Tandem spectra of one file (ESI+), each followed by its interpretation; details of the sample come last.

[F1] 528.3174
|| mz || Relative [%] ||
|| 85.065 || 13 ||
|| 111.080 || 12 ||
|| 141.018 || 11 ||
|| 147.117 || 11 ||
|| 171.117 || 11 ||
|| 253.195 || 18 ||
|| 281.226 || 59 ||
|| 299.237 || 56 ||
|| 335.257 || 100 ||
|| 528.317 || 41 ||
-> Likely formula C27H42O9 ([M+NH4]+, ion C27H46NO9+). Confidence 0.91. RT 5.5 min.
Annotated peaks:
85.065 = C5H9O+
111.080 = C7H11O+
141.018 = C6H5O4+
147.117 = C11H15+
171.117 = C13H15+
253.195 = C19H25+
281.226 = C21H29+
299.237 = C21H31O+
335.257 = C21H35O3+
528.317 = C27H46NO9+ (precursor)

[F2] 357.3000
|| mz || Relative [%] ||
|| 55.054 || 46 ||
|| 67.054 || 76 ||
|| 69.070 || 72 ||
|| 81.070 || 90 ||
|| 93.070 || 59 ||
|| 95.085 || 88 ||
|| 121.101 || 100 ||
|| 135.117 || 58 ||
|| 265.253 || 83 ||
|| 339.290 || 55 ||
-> Lipid MG 18:1 (C21H40O4, [M+H]+); chains and positions are not fixed. Confidence 0.92. RT 8.8 min.
Annotated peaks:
55.054 = C4H7+
67.054 = C5H7+
69.070 = C5H9+
81.070 = C6H9+
93.070 = C7H9+
95.085 = C7H11+
121.101 = C9H13+
135.117 = C10H15+
265.253 = C18H33O+ loss of C3H8O3
339.290 = C21H39O3+ loss of H2O

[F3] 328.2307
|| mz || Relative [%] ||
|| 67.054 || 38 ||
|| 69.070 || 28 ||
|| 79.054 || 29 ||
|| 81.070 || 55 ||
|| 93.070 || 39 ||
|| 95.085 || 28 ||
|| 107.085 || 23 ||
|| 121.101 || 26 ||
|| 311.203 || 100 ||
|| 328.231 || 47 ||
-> Composition C18H34NO2S+; not identified further. Confidence 0.94. RT 6.3 min.
Annotated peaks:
67.054 = C5H7+
69.070 = C5H9+
79.054 = C6H7+
81.070 = C6H9+
93.070 = C7H9+
95.085 = C7H11+
107.085 = C8H11+
121.101 = C9H13+
311.203 = C18H31O2S+ loss of NH3
328.231 = C18H34NO2S+ (precursor)

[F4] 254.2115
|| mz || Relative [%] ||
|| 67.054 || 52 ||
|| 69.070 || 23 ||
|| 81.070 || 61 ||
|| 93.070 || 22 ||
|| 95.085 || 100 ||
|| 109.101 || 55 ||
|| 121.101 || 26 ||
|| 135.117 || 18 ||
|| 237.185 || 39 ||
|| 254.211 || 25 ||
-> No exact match. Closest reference: rosiptor, C=C1CCC2C(CN)C(C3(C)CCC(O)CC3CO)CCC12C ([M+H]+ 322.2741), shifted by -68.0626 (-C5H8). 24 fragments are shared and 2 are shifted. Likely C15H27NO2, observed as [M+H]+. The link is tentative. RT 6.3 min.
Annotated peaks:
67.054 = C5H7+
69.070 = C5H9+
81.070 = C6H9+
93.070 = C7H9+
95.085 = C7H11+
109.101 = C8H13+
121.101 = C9H13+
135.117 = C10H15+
254.211 = C15H28NO2+ (precursor)

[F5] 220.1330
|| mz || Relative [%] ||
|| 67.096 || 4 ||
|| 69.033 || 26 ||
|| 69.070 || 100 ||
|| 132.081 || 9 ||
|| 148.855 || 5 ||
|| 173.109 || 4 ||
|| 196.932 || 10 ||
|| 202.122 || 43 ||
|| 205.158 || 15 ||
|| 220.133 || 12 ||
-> Composition C13H18NO2+; not identified further. Confidence 0.90. RT 3.7 min.
Annotated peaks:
69.033 = C4H5O+
69.070 = C5H9+
132.081 = C9H10N+ loss of C4H8O2
202.122 = C13H16NO+ loss of H2O
220.133 = C13H18NO2+ (precursor)

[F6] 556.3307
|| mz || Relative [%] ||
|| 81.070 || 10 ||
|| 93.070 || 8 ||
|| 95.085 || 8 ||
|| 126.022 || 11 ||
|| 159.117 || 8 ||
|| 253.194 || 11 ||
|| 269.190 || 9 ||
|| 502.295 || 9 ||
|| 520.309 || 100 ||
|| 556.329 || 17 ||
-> Composition C29H50NO7S+; not identified further. Confidence 0.98. RT 5.5 min.
Annotated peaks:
81.070 = C6H9+
93.070 = C7H9+
95.085 = C7H11+
126.022 = C2H8NO3S+
159.117 = C12H15+
253.194 = C19H25+
269.190 = C19H25O+
520.309 = C29H46NO5S+ loss of 2 H2O
556.329 = C29H50NO7S+ (precursor)

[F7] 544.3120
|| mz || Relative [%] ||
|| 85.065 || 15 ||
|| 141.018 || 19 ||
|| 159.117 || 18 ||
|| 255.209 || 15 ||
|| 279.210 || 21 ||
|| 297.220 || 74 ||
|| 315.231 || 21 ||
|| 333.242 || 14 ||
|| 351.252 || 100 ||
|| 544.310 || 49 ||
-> Level 4: C27H46NO10+. RT 4.5 min.
Annotated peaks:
85.065 = C5H9O+
141.018 = C6H5O4+
159.117 = C12H15+
279.210 = C21H27+
297.220 = C21H29O+
315.231 = C21H31O2+
333.242 = C21H33O3+
351.252 = C21H35O4+
544.310 = C27H46NO10+ (precursor)

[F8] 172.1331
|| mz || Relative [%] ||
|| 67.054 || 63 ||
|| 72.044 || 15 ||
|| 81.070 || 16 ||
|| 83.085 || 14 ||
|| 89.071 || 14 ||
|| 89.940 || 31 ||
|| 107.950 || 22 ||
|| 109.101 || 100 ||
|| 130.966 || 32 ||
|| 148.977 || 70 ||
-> Composition C9H18NO2+; not identified further. Confidence 0.92. RT 3.1 min.
Annotated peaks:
67.054 = C5H7+
81.070 = C6H9+ loss of C3H9NO2
83.085 = C6H11+ loss of C3H7NO2
109.101 = C8H13+ loss of CH5NO2

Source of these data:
Species: Mus musculus
MS platform: Q Exactive
Project: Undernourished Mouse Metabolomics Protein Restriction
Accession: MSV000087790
